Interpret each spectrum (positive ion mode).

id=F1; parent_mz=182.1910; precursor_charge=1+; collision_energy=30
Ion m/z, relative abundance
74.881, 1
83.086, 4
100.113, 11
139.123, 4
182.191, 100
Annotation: The ion is C12H24N+. Confidence 1.00. RT = 22 s.
Annotated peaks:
83.086: C6H11+ (C6H13N lost)
100.113: C6H14N+ (C6H10 lost)
182.191: precursor

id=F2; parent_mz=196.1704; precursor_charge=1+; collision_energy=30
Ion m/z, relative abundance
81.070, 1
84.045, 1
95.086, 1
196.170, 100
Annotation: The ion is C12H22NO+. Confidence 1.00. RT = 22 s.
Annotated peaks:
81.070: C6H9+
84.045: C4H6NO+
95.086: C7H11+
196.170: precursor

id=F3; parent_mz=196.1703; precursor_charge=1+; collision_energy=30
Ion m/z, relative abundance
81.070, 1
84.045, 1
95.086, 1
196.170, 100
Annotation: The ion is C12H22NO+. Confidence 1.00. RT = 25 s.
Annotated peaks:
81.070: C6H9+
84.045: C4H6NO+
95.086: C7H11+
196.170: precursor

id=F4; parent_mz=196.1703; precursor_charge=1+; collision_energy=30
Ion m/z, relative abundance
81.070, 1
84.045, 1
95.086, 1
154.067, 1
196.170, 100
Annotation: The ion is C12H22NO+. Confidence 0.99. RT = 27 s.
Annotated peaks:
81.070: C6H9+
84.045: C4H6NO+
95.086: C7H11+
196.170: precursor

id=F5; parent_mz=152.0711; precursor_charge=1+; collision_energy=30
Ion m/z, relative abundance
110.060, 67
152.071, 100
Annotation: The ion is C8H10NO2+. Possibly formed in the source. Confidence 1.00. RT = 28 s.
Annotated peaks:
110.060: C6H8NO+ (C2H2O lost)
152.071: precursor

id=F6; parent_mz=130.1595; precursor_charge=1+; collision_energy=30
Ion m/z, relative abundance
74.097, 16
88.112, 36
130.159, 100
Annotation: The ion is C8H20N+. Class: Organonitrogen compounds. Confidence 1.00. RT = 29 s.
Annotated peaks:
74.097: C4H12N+ (C4H8 lost)
88.112: C5H14N+ (C3H6 lost)
130.159: precursor

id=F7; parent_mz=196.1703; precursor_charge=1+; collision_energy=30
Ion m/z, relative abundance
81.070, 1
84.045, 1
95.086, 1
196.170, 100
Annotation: The ion is C12H22NO+. Confidence 1.00. RT = 29 s.
Annotated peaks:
81.070: C6H9+
84.045: C4H6NO+
95.086: C7H11+
196.170: precursor

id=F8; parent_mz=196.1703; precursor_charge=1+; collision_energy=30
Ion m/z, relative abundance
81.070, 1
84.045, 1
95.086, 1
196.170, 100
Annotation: The ion is C12H22NO+. Confidence 1.00. RT = 32 s.
Annotated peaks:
81.070: C6H9+
84.045: C4H6NO+
95.086: C7H11+
196.170: precursor

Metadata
Organism: Homo sapiens
Acquired on: Thermo Q Exactive Plus Orbitrap
Sample metadata: time: time point 6; method: CSH, positive mode; material: jejunum lumen supernatant; factor: Time point 6
Project: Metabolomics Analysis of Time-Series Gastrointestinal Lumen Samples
